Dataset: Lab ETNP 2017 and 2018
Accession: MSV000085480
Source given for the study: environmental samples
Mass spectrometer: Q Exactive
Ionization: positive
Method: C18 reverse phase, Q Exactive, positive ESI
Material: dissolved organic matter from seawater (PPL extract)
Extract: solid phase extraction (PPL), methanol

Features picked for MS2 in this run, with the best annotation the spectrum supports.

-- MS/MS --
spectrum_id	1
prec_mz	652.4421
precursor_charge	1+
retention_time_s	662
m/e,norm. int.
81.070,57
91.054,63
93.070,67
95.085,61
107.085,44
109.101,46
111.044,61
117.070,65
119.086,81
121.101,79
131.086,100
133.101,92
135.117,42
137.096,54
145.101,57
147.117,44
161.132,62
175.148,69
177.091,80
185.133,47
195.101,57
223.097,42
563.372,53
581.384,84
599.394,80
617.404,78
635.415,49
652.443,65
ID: C36H62NO9+; most likely C36H58O9 as [M+NH4]+. No structure assigned.
Assigned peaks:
652.443 = C36H62NO9+ (precursor)
635.415 = C36H59O9+ loss of NH3
617.404 = C36H57O8+ loss of H2O + NH3
599.394 = C36H55O7+ loss of 2 H2O + NH3
581.384 = C36H53O6+ loss of H9NO3
563.372 = C36H51O5+ loss of H11NO4
223.097 = C12H15O4+
195.101 = C11H15O3+
185.133 = C14H17+
177.091 = C11H13O2+
175.148 = C13H19+
161.132 = C12H17+
147.117 = C11H15+
145.101 = C11H13+
137.096 = C9H13O+
135.117 = C10H15+
133.101 = C10H13+
131.086 = C10H11+
121.101 = C9H13+
119.086 = C9H11+
117.070 = C9H9+
111.044 = C6H7O2+
109.101 = C8H13+
107.085 = C8H11+
95.085 = C7H11+
93.070 = C7H9+
91.054 = C7H7+
81.070 = C6H9+

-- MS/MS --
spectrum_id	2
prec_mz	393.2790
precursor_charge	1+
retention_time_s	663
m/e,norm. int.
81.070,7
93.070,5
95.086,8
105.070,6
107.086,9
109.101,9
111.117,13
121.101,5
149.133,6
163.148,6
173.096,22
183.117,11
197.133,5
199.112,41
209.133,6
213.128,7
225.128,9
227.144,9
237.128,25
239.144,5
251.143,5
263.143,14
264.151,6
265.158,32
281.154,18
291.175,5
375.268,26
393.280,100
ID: Composition C27H37O2+; not identified further.
Assigned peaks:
393.280 = C27H37O2+ (precursor)
375.268 = C27H35O+ loss of H2O
291.175 = C21H23O+
281.154 = C19H21O2+
265.158 = C19H21O+
264.151 = C19H20O+•
263.143 = C19H19O+
251.143 = C18H19O+
239.144 = C17H19O+
237.128 = C17H17O+
225.128 = C16H17O+
213.128 = C15H17O+
209.133 = C16H17+
199.112 = C14H15O+
197.133 = C15H17+
183.117 = C14H15+
173.096 = C12H13O+
163.148 = C12H19+
149.133 = C11H17+
121.101 = C9H13+
111.117 = C8H15+
109.101 = C8H13+
107.086 = C8H11+
105.070 = C8H9+
95.086 = C7H11+
93.070 = C7H9+
81.070 = C6H9+

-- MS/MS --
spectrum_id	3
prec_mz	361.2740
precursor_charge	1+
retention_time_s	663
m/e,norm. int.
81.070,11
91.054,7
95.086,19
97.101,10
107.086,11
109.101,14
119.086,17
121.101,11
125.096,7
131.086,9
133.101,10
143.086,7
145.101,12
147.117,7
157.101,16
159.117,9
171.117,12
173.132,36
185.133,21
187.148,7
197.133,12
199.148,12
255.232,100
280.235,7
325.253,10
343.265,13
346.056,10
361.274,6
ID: Composition C23H37O3+; not identified further.
Assigned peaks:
361.274 = C23H37O3+ (precursor)
325.253 = C23H33O+ loss of 2 H2O
255.232 = C16H31O2+
199.148 = C15H19+
197.133 = C15H17+
187.148 = C14H19+
185.133 = C14H17+
173.132 = C13H17+
171.117 = C13H15+
159.117 = C12H15+
157.101 = C12H13+
147.117 = C11H15+
145.101 = C11H13+
143.086 = C11H11+
133.101 = C10H13+
131.086 = C10H11+
125.096 = C8H13O+
121.101 = C9H13+
119.086 = C9H11+
109.101 = C8H13+
107.086 = C8H11+
97.101 = C7H13+
95.086 = C7H11+
91.054 = C7H7+
81.070 = C6H9+

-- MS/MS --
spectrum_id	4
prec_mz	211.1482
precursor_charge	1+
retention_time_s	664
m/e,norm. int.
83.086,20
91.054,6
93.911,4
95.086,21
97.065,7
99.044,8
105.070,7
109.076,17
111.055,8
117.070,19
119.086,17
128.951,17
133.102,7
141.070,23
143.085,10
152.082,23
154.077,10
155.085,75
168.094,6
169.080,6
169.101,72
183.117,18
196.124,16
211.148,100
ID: Composition C16H19+; not identified further.
Assigned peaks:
211.148 = C16H19+ (precursor)
196.124 = C15H16+•
183.117 = C14H15+ loss of C2H4
169.101 = C13H13+ loss of C3H6
155.085 = C12H11+ loss of C4H8
154.077 = C12H10+•
143.085 = C11H11+ loss of C5H8
141.070 = C11H9+ loss of C5H10
133.102 = C10H13+ loss of C6H6
119.086 = C9H11+ loss of C7H8
117.070 = C9H9+ loss of C7H10
105.070 = C8H9+
95.086 = C7H11+
91.054 = C7H7+
83.086 = C6H11+

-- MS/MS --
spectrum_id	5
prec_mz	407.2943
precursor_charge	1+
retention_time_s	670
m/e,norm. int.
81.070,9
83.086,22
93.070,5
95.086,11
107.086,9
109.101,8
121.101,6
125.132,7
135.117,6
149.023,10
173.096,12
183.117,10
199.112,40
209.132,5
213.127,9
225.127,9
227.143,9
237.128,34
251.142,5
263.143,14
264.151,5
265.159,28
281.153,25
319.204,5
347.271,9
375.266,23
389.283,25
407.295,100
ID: Composition C28H39O2+; not identified further.
Assigned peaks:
407.295 = C28H39O2+ (precursor)
389.283 = C28H37O+ loss of H2O
281.153 = C19H21O2+
265.159 = C19H21O+
264.151 = C19H20O+•
263.143 = C19H19O+
251.142 = C18H19O+
237.128 = C17H17O+
227.143 = C16H19O+
225.127 = C16H17O+
213.127 = C15H17O+
209.132 = C16H17+
199.112 = C14H15O+
183.117 = C14H15+
173.096 = C12H13O+
135.117 = C10H15+
125.132 = C9H17+
121.101 = C9H13+
109.101 = C8H13+
107.086 = C8H11+
95.086 = C7H11+
93.070 = C7H9+
83.086 = C6H11+
81.070 = C6H9+
